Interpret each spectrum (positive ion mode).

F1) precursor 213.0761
top:
167.070 [C9H11O3+],153.055 [C8H9O3+]
high:
121.065 [C8H9O+],195.065 [C10H11O4+],149.060 [C9H9O2+],213.075 [C10H13O5+ (precursor)],125.060 [C7H9O2+],139.076 [C8H11O2+],93.070 [C7H9+],107.049 [C7H7O+],151.075,195.100,109.065 [C7H9O+]
mid:
95.049 [C6H7O+]
What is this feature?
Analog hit: Hydroxyphenyllactic acid | O=C(O)C(O)Cc1ccc(O)cc1 | [M+H]+ | delta +30.0106 | +CH2O. 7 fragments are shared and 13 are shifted. Formula C10H12O5, [M+H]+. Treat the relationship as a lead only. Elutes at 2.3 min.

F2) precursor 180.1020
top:
180.102 [C10H14NO2+ (precursor)],120.081 [C8H10N+]
mid:
162.128,138.091 [C8H12NO+],116.002,97.991
low:
121.089,162.055,105.070,106.065,148.112
Annotation?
Composition C10H14NO2+; not identified further. Elutes at 2.3 min.

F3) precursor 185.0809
top:
139.075 [C8H11O2+],125.060 [C7H9O2+],167.070 [C9H11O3+],121.065 [C8H9O+]
high:
97.065 [C6H9O+],93.070 [C7H9+],111.044 [C6H7O2+],95.049 [C6H7O+],111.080 [C7H11O+],149.060 [C9H9O2+],185.082 [C9H13O4+ (precursor)],84.960,83.049 [C5H7O+]
mid:
95.086 [C7H11+]
Best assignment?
Composition C9H13O4+; not identified further. Elutes at 2.3 min.

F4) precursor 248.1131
top:
213.076 [C10H13O5+],195.065 [C10H11O4+],167.070 [C9H11O3+]
high:
231.087 [C10H15O6+],153.055 [C8H9O3+],121.065 [C8H9O+],141.091 [C8H13O2+],185.081 [C9H13O4+],149.060 [C9H9O2+]
mid:
125.060 [C7H9O2+],99.044 [C5H7O2+],123.081,139.075 [C8H11O2+],151.075 [C9H11O2+]
What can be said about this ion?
Likely formula C10H14O6 ([M+NH4]+, ion C10H18NO6+). Elutes at 2.3 min.

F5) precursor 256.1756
top:
89.060 [C4H9O2+ (*CCOCCO)],239.149 [C10H23O6+],133.086
mid:
177.112 [C8H17O4+ (*CCOCCOCCOCCO)],151.097 [C6H15O4+ (*OCCOCCOCCO)],195.123 [C8H19O5+ (*OCCOCCOCCOCCO)]
low:
107.070
Which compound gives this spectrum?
[M+NH4]+ of C10H22O6: pentaethylene glycol, OCCOCCOCCOCCOCCO. Class: Organooxygen compounds. Elutes at 2.3 min.
Candidates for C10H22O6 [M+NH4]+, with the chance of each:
- 0.91 pentaethylene glycol, OCCOCCOCCOCCOCCO
- 0.09 other

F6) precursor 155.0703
top:
127.075 [C7H11O2+]
high:
109.065 [C7H9O+],81.070 [C6H9+],85.065 [C5H9O+],95.049 [C6H7O+],155.070 [C8H11O3+ (precursor)]
mid:
95.086,113.964,137.060,93.070 [C7H9+],79.054 [C6H7+],113.060 [C6H9O2+],109.101
low:
83.049 [C5H7O+]
Which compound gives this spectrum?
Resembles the [M+H]+ spectrum of 4-hydroxyphenylacetic acid (O=C(O)Cc1ccc(O)cc1, m/z 153.0546); the precursor differs by +H2. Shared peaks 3, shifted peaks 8. That gives C8H10O3 ([M+H]+). The link is tentative. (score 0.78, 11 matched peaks). Elutes at 2.4 min.

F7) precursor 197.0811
top:
95.049 [C6H7O+],151.075 [C9H11O2+],141.055 [C7H9O3+],137.060 [C8H9O2+],109.065 [C7H9O+]
high:
197.079 [C10H13O4+ (precursor)],179.070 [C10H11O3+],123.080,179.105,105.070 [C8H9+],133.101,81.070 [C6H9+],155.070 [C8H11O3+],95.086 [C7H11+]
What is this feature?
Composition C10H13O4+; not identified further. Elutes at 2.4 min.

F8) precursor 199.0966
top:
99.044 [C5H7O2+],153.091 [C9H13O2+],135.080,181.086 [C10H13O3+],139.075 [C8H11O2+],93.070 [C7H9+],107.086 [C8H11+],95.049 [C6H7O+],163.075 [C10H11O2+]
high:
109.065 [C7H9O+],199.097 [C10H15O4+ (precursor)],111.080 [C7H11O+],121.065 [C8H9O+],153.055 [C8H9O3+]
What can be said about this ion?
Likely formula C10H14O4 ([M+H]+, ion C10H15O4+). Elutes at 2.4 min.

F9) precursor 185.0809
top:
125.060 [C7H9O2+],139.075 [C8H11O2+],167.070 [C9H11O3+],97.065 [C6H9O+]
high:
121.065 [C8H9O+],93.070 [C7H9+],95.049 [C6H7O+],111.081 [C7H11O+],149.060 [C9H9O2+],84.960,111.044 [C6H7O2+],185.082 [C9H13O4+ (precursor)],83.049 [C5H7O+],95.086 [C7H11+]
Best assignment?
Composition C9H13O4+; not identified further. Elutes at 2.4 min.

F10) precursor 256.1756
top:
89.060 [C4H9O2+ (*CCOCCO)],239.149 [C10H23O6+],133.086
mid:
177.112 [C8H17O4+ (*CCOCCOCCOCCO)],151.097 [C6H15O4+ (*OCCOCCOCCO)],195.123 [C8H19O5+ (*OCCOCCOCCOCCO)]
low:
107.070
What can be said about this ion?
[M+NH4]+ of C10H22O6: pentaethylene glycol, OCCOCCOCCOCCOCCO. Class: Organooxygen compounds. Elutes at 2.4 min.
Candidates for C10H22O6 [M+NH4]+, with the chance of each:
- 0.91 pentaethylene glycol, OCCOCCOCCOCCOCCO
- 0.09 other

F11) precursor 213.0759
top:
167.070 [C9H11O3+],153.055 [C8H9O3+],121.065 [C8H9O+]
high:
195.065 [C10H11O4+],149.060 [C9H9O2+],139.075 [C8H11O2+],125.060 [C7H9O2+],93.070 [C7H9+],213.075 [C10H13O5+ (precursor)],151.075,107.049 [C7H7O+],109.065 [C7H9O+],195.100,107.086
Which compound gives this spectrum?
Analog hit: Hydroxyphenyllactic acid | O=C(O)C(O)Cc1ccc(O)cc1 | [M+H]+ | delta +30.0106 | +CH2O. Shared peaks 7, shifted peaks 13. That gives C10H12O5 ([M+H]+). The formula is firmer than the structure. Elutes at 2.5 min.

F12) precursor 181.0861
top:
135.081,113.096,181.086 [C10H13O3+ (precursor)]
high:
121.065 [C8H9O+],163.075 [C10H11O2+],93.070 [C7H9+],85.065 [C5H9O+],121.084,107.086 [C8H11+],95.049 [C6H7O+],139.076 [C8H11O2+],79.054 [C6H7+],153.091 [C9H13O2+],99.044 [C5H7O2+]
Best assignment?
Precursor ion composition C10H13O3+; no structure assigned. Elutes at 2.5 min.

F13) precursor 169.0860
top:
111.044 [C6H7O2+],151.075 [C9H11O2+]
high:
123.080,109.065 [C7H9O+],105.070 [C8H9+],81.070 [C6H9+],169.087 [C9H13O3+ (precursor)],133.065 [C9H9O+],95.086 [C7H11+]
mid:
95.049 [C6H7O+],141.055 [C7H9O3+],107.086 [C8H11+],79.054 [C6H7+],99.044 [C5H7O2+]
Best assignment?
Composition C9H13O3+; not identified further. Elutes at 2.5 min.
Candidates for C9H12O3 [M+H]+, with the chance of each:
- 0.16 3-methyl-2-(3-oxobutyl)-2H-furan-5-one, CC(=O)CCC1OC(=O)C=C1C
- 0.04 Epoxyoxophorone, CC1(C)CC(=O)C2OC2(C)C1=O
- 0.03 2-(3-oxobutyl)cyclopentane-1,3-dione, CC(=O)CCC1C(=O)CCC1=O
- 0.03 CC(=O)CCC1=C(C)COC1=O (in silico)
- 0.74 other

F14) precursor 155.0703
top:
127.075 [C7H11O2+],109.065 [C7H9O+],85.065 [C5H9O+],81.070 [C6H9+]
high:
95.049 [C6H7O+],155.070 [C8H11O3+ (precursor)],95.086,113.964
mid:
137.060 [C8H9O2+],93.070 [C7H9+],109.101,114.091,131.974,113.060 [C6H9O2+]
Identity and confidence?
Composition C8H11O3+; not identified further. Elutes at 2.5 min.

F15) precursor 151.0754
top:
105.070 [C8H9+],151.075 [C9H11O2+ (precursor)]
high:
133.065 [C9H9O+],95.086 [C7H11+],106.073,123.080,109.065 [C7H9O+]
mid:
81.070 [C6H9+],79.054 [C6H7+],107.086 [C8H11+],91.054 [C7H7+]
low:
93.070,95.049
Identity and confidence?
Composition C9H11O2+; not identified further. Elutes at 2.5 min.

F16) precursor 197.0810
top:
95.049 [C6H7O+],141.055 [C7H9O3+],151.075 [C9H11O2+]
high:
137.060 [C8H9O2+],109.065 [C7H9O+],179.070 [C10H11O3+],123.080,197.080 [C10H13O4+ (precursor)],179.105,133.101,81.070 [C6H9+],97.065 [C6H9O+],105.070 [C8H9+],95.086 [C7H11+]
Identity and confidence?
Composition C10H13O4+; not identified further. Elutes at 2.5 min.

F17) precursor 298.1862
top:
253.128 [C10H21O7+],103.039 [C4H7O3+],207.123 [C9H19O5+]
high:
133.086,87.044 [C4H7O2+],89.060 [C4H9O2+],235.118 [C10H19O6+],121.086,131.070 [C6H11O3+]
mid:
147.065 [C6H11O4+],151.097 [C6H15O4+],240.159,103.075 [C5H11O2+],175.097
Which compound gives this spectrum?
Likely formula C12H24O7 ([M+NH4]+, ion C12H28NO7+). Class: Carboxylic acids and derivatives. Elutes at 2.5 min.
Candidates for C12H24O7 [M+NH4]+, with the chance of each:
- 0.48 CCOC(=O)COCCOCCOCCOCCO
- 0.52 other

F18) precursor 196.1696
top:
196.170 [C12H22NO+ (precursor)]
high:
138.128 [C9H16N+],97.065 [C6H9O+]
mid:
114.091 [C6H12NO+],83.086 [C6H11+],113.964,178.123,153.031,100.112 [C6H14N+],178.085,131.974
low:
168.114,155.070,144.026
Best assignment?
Composition C12H22NO+; not identified further. Elutes at 2.5 min.

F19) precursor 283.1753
top:
89.060 [C4H9O2+ (*CCOCCO)]
high:
133.086
mid:
283.176 [C12H27O7+ (precursor)],177.114
low:
107.070,195.123 [C8H19O5+ (*OCCOCCOCCOCCO)]
Best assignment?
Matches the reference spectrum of Hexaethylene glycol. Formula C12H26O7, ion [M+H]+, structure OCCOCCOCCOCCOCCOCCO. Belongs to Organooxygen compounds. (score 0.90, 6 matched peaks). Elutes at 2.5 min.

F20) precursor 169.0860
top:
111.044 [C6H7O2+],151.075 [C9H11O2+]
high:
123.080,105.070 [C8H9+],109.065 [C7H9O+],81.070 [C6H9+],133.065 [C9H9O+],169.086 [C9H13O3+ (precursor)],95.086 [C7H11+]
mid:
95.049 [C6H7O+],141.055,107.086 [C8H11+],79.054 [C6H7+],125.096
What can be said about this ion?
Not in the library, but it fragments like Terrein (CC=CC1=CC(=O)C(O)C1O) offset by +14.0157 = +CH2. (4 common, 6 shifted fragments) Formula C9H12O3, [M+H]+. The scaffold is a hypothesis. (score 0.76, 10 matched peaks). Elutes at 2.6 min.

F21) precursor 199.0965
top:
99.044 [C5H7O2+]
high:
135.080,181.086 [C10H13O3+],163.075 [C10H11O2+],153.091 [C9H13O2+],139.075 [C8H11O2+],199.097 [C10H15O4+ (precursor)],95.049 [C6H7O+],93.070 [C7H9+],109.065 [C7H9O+]
mid:
121.065 [C8H9O+],107.086 [C8H11+],111.080 [C7H11O+],105.034 [C7H5O+]
Which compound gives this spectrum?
Likely formula C10H14O4 ([M+H]+, ion C10H15O4+). Elutes at 2.6 min.
Candidates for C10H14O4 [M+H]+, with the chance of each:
- 0.20 1-(2-methyl-5-oxooxolan-2-yl)pentane-1,4-dione, CC(=O)CCC(=O)C1(C)CCC(=O)O1
- 0.80 other

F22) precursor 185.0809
top:
125.060 [C7H9O2+],139.075 [C8H11O2+],167.070 [C9H11O3+],97.065 [C6H9O+]
high:
121.065 [C8H9O+],95.049 [C6H7O+],93.070 [C7H9+],111.080 [C7H11O+],149.060 [C9H9O2+],84.960,185.082 [C9H13O4+ (precursor)],111.044 [C6H7O2+],83.049 [C5H7O+],79.054 [C6H7+]
What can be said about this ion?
Composition C9H13O4+; not identified further. Elutes at 2.6 min.

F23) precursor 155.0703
top:
109.065 [C7H9O+],81.070 [C6H9+],95.086,155.070 [C8H11O3+ (precursor)],95.049 [C6H7O+]
high:
85.065 [C5H9O+],127.075 [C7H11O2+],137.060 [C8H9O2+],93.070 [C7H9+],114.091,113.964,109.101,111.044 [C6H7O2+]
mid:
113.060 [C6H9O2+]
What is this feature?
Composition C8H11O3+; not identified further. Elutes at 2.7 min.

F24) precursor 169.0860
top:
111.044 [C6H7O2+],151.075 [C9H11O2+]
high:
123.080,109.065 [C7H9O+],105.070 [C8H9+],81.070 [C6H9+],169.086 [C9H13O3+ (precursor)],133.065 [C9H9O+],141.055 [C7H9O3+],95.086 [C7H11+],95.049 [C6H7O+]
mid:
107.086 [C8H11+],79.054 [C6H7+],99.044 [C5H7O2+]
What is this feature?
Composition C9H13O3+; not identified further. Elutes at 2.7 min.

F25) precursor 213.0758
top:
153.055 [C8H9O3+],167.070 [C9H11O3+]
high:
121.065 [C8H9O+],195.065 [C10H11O4+],139.075 [C8H11O2+],149.060 [C9H9O2+],107.049 [C7H7O+],93.070 [C7H9+],125.060 [C7H9O2+],213.075 [C10H13O5+ (precursor)]
mid:
151.075,109.065 [C7H9O+],195.101,149.096
What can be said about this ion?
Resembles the [M+H]+ spectrum of Hydroxyphenyllactic acid (O=C(O)C(O)Cc1ccc(O)cc1, m/z 183.0652); the precursor differs by +CH2O. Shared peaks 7, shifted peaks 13. That gives C10H12O5 ([M+H]+). The formula is firmer than the structure. Elutes at 2.7 min.

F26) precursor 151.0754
top:
105.070 [C8H9+],151.075 [C9H11O2+ (precursor)]
high:
133.065 [C9H9O+],106.073,95.086 [C7H11+],123.080
mid:
109.065 [C7H9O+],107.086 [C8H11+],81.070 [C6H9+],79.054 [C6H7+],91.054 [C7H7+],93.070 [C7H9+]
low:
95.049
Which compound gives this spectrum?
Composition C9H11O2+; not identified further. Elutes at 2.7 min.

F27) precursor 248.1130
top:
213.076 [C10H13O5+],167.070 [C9H11O3+],195.065 [C10H11O4+],153.055 [C8H9O3+]
high:
231.087 [C10H15O6+],121.065 [C8H9O+],185.081 [C9H13O4+],99.044 [C5H7O2+],139.075 [C8H11O2+]
mid:
149.060 [C9H9O2+],125.060 [C7H9O2+],151.075 [C9H11O2+],195.102,169.086 [C9H13O3+]
What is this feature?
Likely formula C10H14O6 ([M+NH4]+, ion C10H18NO6+). Elutes at 2.7 min.

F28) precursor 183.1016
top:
123.080,95.086 [C7H11+],165.091 [C10H13O2+],137.096 [C9H13O+],109.065 [C7H9O+],119.086 [C9H11+],137.060 [C8H9O2+]
high:
95.049 [C6H7O+],109.101 [C8H13+],81.070 [C6H9+],113.964,183.101 [C10H15O3+ (precursor)],93.070 [C7H9+],123.044 [C7H7O2+]
Best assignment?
Composition C10H15O3+; not identified further. Elutes at 2.7 min.

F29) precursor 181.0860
top:
135.080,113.096,181.085 [C10H13O3+ (precursor)],85.065 [C5H9O+],121.065 [C8H9O+],163.075 [C10H11O2+]
high:
93.070 [C7H9+],107.086 [C8H11+],95.049 [C6H7O+],139.075 [C8H11O2+],99.044 [C5H7O2+],153.091 [C9H13O2+],79.054 [C6H7+],138.044
Which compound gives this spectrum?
Composition C10H13O3+; not identified further. Elutes at 2.7 min.

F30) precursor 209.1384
top:
103.075 [C5H11O2+],89.060 [C4H9O2+]
high:
133.086
mid:
209.139 [C9H21O5+ (precursor)],163.075,147.102 [C7H15O3+],135.080,121.065 [C8H9O+]
low:
135.044,149.060,191.069,149.096,93.070,121.086
What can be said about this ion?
Composition C9H21O5+; not identified further. Elutes at 2.7 min.

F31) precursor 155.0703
top:
109.065 [C7H9O+],95.086,81.070 [C6H9+],155.070 [C8H11O3+ (precursor)]
high:
95.049 [C6H7O+],85.065 [C5H9O+],137.060 [C8H9O2+],127.075 [C7H11O2+],113.964
mid:
109.101,79.054 [C6H7+],91.054 [C7H7+],113.060 [C6H9O2+],93.070 [C7H9+]
Identity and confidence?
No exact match. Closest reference: 2-(hydroxymethyl)benzoic acid, O=C(O)c1ccccc1CO ([M+H]+ 153.0546), shifted by +2.0157 (+H2). (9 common, 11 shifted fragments) So [M+H]+ of C8H10O3. The scaffold is a hypothesis. Elutes at 2.8 min.

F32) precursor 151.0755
top:
105.070 [C8H9+],106.073,151.075 [C9H11O2+ (precursor)]
high:
133.065 [C9H9O+],95.086 [C7H11+],123.080
mid:
109.065 [C7H9O+],81.070 [C6H9+],107.086 [C8H11+],79.054 [C6H7+],91.054 [C7H7+]
low:
93.070,95.049,103.054
What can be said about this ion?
Composition C9H11O2+; not identified further. Elutes at 2.8 min.

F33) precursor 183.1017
top:
95.086 [C7H11+],123.080,137.096 [C9H13O+],165.091 [C10H13O2+],109.065 [C7H9O+],119.086 [C9H11+],109.101 [C8H13+]
high:
81.070 [C6H9+],95.049 [C6H7O+],183.101 [C10H15O3+ (precursor)],137.060 [C8H9O2+],93.070 [C7H9+],99.044 [C5H7O2+],147.080 [C10H11O+]
Best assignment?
Composition C10H15O3+; not identified further. Elutes at 2.8 min.

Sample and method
Source given for the study: environmental samples
Mass spectrometer: Q Exactive
Sample metadata: material: aerosol filter extract
Title: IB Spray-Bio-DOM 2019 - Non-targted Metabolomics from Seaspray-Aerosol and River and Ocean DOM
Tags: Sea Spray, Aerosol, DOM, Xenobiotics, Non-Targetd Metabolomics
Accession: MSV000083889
